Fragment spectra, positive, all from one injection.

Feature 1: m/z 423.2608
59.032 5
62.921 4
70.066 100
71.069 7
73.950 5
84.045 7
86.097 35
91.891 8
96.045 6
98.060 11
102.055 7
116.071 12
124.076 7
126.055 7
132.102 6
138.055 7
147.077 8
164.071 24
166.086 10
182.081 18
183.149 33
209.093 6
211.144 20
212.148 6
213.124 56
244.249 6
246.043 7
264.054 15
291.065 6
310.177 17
Ion C21H35N4O5+, likely [M+H]+ of C21H34N4O5; structure open. Class: Polypeptides. RT = 1.8 min.
Chance of each structure for C21H34N4O5 [M+H]+: CC(C)CC(N)C(=O)N1CCCC1C(=O)N1CCCC1C(=O)N1CCCC1C(=O)O (in silico), p=0.08; CCC(C)C(N)C(=O)N1CCCC1C(=O)N1CCCC1C(=O)N1CCCC1C(=O)O (in silico), p=0.06; other, p=0.86
Peaks: 70.066 C4H8N+; 84.045 C4H6NO+; 86.097 C5H12N+; 96.045 C5H6NO+; 98.060 C5H8NO+; 102.055 C4H8NO2+; 116.071 C5H10NO2+; 124.076 C7H10NO+; 126.055 C6H8NO2+; 132.102 C6H14NO2+; 138.055 C7H8NO2+; 147.077 C5H11N2O3+; 164.071 C9H10NO2+; 166.086 C9H12NO2+; 182.081 C9H12NO3+; 183.149 C10H19N2O+; 209.093 C10H13N2O3+; 211.144 C11H19N2O2+; 213.124 C10H17N2O3+; 310.177 C15H24N3O4+

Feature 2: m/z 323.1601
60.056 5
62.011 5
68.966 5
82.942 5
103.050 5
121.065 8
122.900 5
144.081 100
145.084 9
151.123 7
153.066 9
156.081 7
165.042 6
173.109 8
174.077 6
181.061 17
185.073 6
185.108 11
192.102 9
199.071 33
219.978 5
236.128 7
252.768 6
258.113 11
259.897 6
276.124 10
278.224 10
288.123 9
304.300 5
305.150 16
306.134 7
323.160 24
Ion C16H23N2O5+, likely [M+H]+ of C16H22N2O5; structure open. RT = 1.8 min.
Peaks: 103.050 C3H7N2O2+; 121.065 C8H9O+; 144.081 C10H10N+; 151.123 C9H15N2+; 153.066 C7H9N2O2+; 156.081 C11H10N+; 174.077 C7H12NO4+; 181.061 C8H9N2O3+; 185.108 C12H13N2+; 192.102 C11H14NO2+; 199.071 C8H11N2O4+; 236.128 C13H18NO3+; 258.113 C15H16NO3+; 276.124 C15H18NO4+; 288.123 C16H18NO4+; 305.150 C16H21N2O4+; 306.134 C16H20NO5+; 323.160 precursor

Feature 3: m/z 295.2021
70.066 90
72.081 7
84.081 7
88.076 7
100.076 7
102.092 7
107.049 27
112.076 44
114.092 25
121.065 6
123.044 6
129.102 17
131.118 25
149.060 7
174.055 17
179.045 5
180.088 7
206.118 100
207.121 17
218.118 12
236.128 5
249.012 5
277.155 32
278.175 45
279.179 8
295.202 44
Composition C16H27N2O3+; not identified further. RT = 1.8 min.
Peaks: 70.066 C4H8N+; 72.081 C4H10N+; 84.081 C5H10N+; 88.076 C4H10NO+; 100.076 C5H10NO+; 102.092 C5H12NO+; 107.049 C7H7O+; 112.076 C6H10NO+; 114.092 C6H12NO+; 121.065 C8H9O+; 123.044 C7H7O2+; 129.102 C6H13N2O+; 131.118 C6H15N2O+; 149.060 C9H9O2+; 206.118 C12H16NO2+; 218.118 C13H16NO2+; 236.128 C13H18NO3+; 278.175 C16H24NO3+; 295.202 precursor

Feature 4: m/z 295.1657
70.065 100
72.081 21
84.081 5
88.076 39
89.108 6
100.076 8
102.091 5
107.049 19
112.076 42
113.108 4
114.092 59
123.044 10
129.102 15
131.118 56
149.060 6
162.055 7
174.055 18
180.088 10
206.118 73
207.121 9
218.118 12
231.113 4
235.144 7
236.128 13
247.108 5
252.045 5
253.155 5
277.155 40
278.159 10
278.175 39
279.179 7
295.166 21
Ion C15H23N2O4+, likely [M+H]+ of C15H22N2O4; structure open. RT = 1.8 min.
Chance of each structure for C15H22N2O4 [M+H]+: CC(=O)NCCCCNC(=O)CCc1ccc(O)c(O)c1 (in silico), p=0.10; 2-(6-aminohexanoylamino)-3-(4-hydroxyphenyl)propanoic acid, NCCCCCC(=O)NC(Cc1ccc(O)cc1)C(=O)O, p=0.06; CC(=O)NCCCCNC(Cc1ccc(O)cc1)C(=O)O (in silico), p=0.03; other, p=0.81
Peaks: 70.065 C4H8N+; 72.081 C4H10N+; 84.081 C5H10N+; 88.076 C4H10NO+; 89.108 C4H13N2+; 100.076 C5H10NO+; 102.091 C5H12NO+; 107.049 C7H7O+; 112.076 C6H10NO+; 113.108 C6H13N2+; 114.092 C6H12NO+; 123.044 C7H7O2+; 129.102 C6H13N2O+; 131.118 C6H15N2O+; 149.060 C9H9O2+; 162.055 C9H8NO2+; 206.118 C12H16NO2+; 218.118 C13H16NO2+; 231.113 C13H15N2O2+; 235.144 C13H19N2O2+; 236.128 C13H18NO3+; 247.108 C13H15N2O3+; 253.155 C13H21N2O3+; 277.155 C15H21N2O3+; 295.166 precursor

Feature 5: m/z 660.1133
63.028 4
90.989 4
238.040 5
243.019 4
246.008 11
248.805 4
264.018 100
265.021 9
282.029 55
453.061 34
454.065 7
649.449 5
Unknown. RT = 1.9 min

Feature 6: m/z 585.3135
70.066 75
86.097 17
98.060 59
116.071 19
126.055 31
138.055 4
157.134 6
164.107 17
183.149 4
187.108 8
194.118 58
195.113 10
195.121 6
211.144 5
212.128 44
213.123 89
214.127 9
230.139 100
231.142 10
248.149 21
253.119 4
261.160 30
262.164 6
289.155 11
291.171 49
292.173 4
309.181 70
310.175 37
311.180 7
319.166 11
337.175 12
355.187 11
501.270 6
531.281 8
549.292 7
Ion C27H45N4O10+, likely [M+H]+ of C27H44N4O10; structure open. Class: Carboxylic acids and derivatives. RT = 1.9 min.
Chance of each structure for C27H44N4O10 [M+H]+: CC(C)CC(NCC(=O)C(O)C(O)C(O)CO)C(=O)N1CCCC1C(=O)N1CCCC1C(=O)N1CCCC1C(=O)O (in silico), p=0.12; CCC(C)C(NCC(=O)C(O)C(O)C(O)CO)C(=O)N1CCCC1C(=O)N1CCCC1C(=O)N1CCCC1C(=O)O (in silico), p=0.05; other, p=0.83
Peaks: 70.066 C4H8N+; 86.097 C5H12N+; 98.060 C5H8NO+; 116.071 C5H10NO2+; 126.055 C6H8NO2+; 138.055 C7H8NO2+; 157.134 C8H17N2O+; 164.107 C10H14NO+; 183.149 C10H19N2O+; 187.108 C8H15N2O3+; 194.118 C11H16NO2+; 195.113 C10H15N2O2+; 211.144 C11H19N2O2+; 212.128 C11H18NO3+; 213.123 C10H17N2O3+; 230.139 C11H20NO4+; 248.149 C11H22NO5+; 253.119 C12H17N2O4+; 261.160 C15H21N2O2+; 289.155 C16H21N2O3+; 291.171 C16H23N2O3+; 309.181 C16H25N2O4+; 319.166 C17H23N2O4+; 337.175 C17H25N2O5+; 355.187 C17H27N2O6+; 501.270 C25H41O10+; 531.281 C27H39N4O7+; 549.292 C27H41N4O8+

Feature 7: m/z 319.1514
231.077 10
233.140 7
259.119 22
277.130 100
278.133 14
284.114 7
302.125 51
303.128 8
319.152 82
Ion formula probably C14H19N6O3+. RT = 1.9 min.
Peaks: 231.077 C12H11N2O3+; 233.140 C12H17N4O+; 259.119 C13H15N4O2+; 277.130 C13H17N4O3+; 284.114 C14H14N5O2+; 302.125 C14H16N5O3+; 319.152 precursor

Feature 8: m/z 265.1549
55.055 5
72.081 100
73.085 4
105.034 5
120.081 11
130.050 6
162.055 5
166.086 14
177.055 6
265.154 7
[M+H]+ of C14H20N2O3. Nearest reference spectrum Valylphenylalanine, O=C(O)C(Cc1ccccc1)NC(=O)C(N)C(C)C; the fit is partial, so an isomer is as likely. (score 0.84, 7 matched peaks). RT = 1.9 min.
Peaks: 55.055 C4H7+; 72.081 C4H10N+; 120.081 C8H10N+; 166.086 C9H12NO2+; 265.154 precursor

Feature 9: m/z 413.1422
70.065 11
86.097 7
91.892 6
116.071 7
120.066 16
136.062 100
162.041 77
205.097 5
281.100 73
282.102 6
Formula C15H20N6O8, ion [M+H]+. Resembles N6-Threonylcarbamoyladenosine (CC(O)C(NC(=O)Nc1ncnc2c1ncn2C1OC(CO)C(O)C1O)C(=O)O) but not peak for peak; possibly an isomer. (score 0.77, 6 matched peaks). RT = 2.0 min.
Peaks: 120.066 C4H10NO3+; 136.062 C5H6N5+; 162.041 C6H4N5O+; 281.100 C10H13N6O4+

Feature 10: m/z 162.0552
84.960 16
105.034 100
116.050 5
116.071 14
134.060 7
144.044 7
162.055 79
Composition C9H8NO2+; not identified further. RT = 2.0 min.
Peaks: 105.034 C7H5O+; 116.050 C8H6N+; 134.060 C8H8NO+; 144.044 C9H6NO+; 162.055 precursor

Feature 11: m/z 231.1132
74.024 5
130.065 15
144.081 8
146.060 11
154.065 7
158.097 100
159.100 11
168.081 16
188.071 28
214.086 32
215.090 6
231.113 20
Tetrahydroharman-3-carboxylic acid, C13H14N2O2, [M+H]+, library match (level 2). SMILES CC1NC(C(=O)O)Cc2c1[nH]c1ccccc21. RT = 2.0 min.
Peaks: 74.024 C2H4NO2+; 130.065 C9H8N+ indolylmethyl (quinolinium); 144.081 C10H10N+; 146.060 C9H8NO+; 154.065 C11H8N+; 158.097 C11H12N+; 168.081 C12H10N+; 188.071 C11H10NO2+; 214.086 C13H12NO2+; 231.113 precursor

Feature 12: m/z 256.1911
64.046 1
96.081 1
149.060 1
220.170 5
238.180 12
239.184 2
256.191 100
Ion C14H26NO3+, likely [M+H]+ of C14H25NO3; structure open. RT = 2.0 min.
Peaks: 96.081 C6H10N+; 220.170 C14H22NO+; 238.180 C14H24NO2+; 256.191 precursor

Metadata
Species: Mus musculus
Instrument: Q Exactive
Preparation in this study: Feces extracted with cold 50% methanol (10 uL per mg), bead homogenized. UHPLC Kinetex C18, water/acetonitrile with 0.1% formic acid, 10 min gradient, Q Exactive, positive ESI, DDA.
Material: feces
Method: C18 positive mode DDA Q Exactive
Title: Maternal Infant Mouse Antibiotics
MassIVE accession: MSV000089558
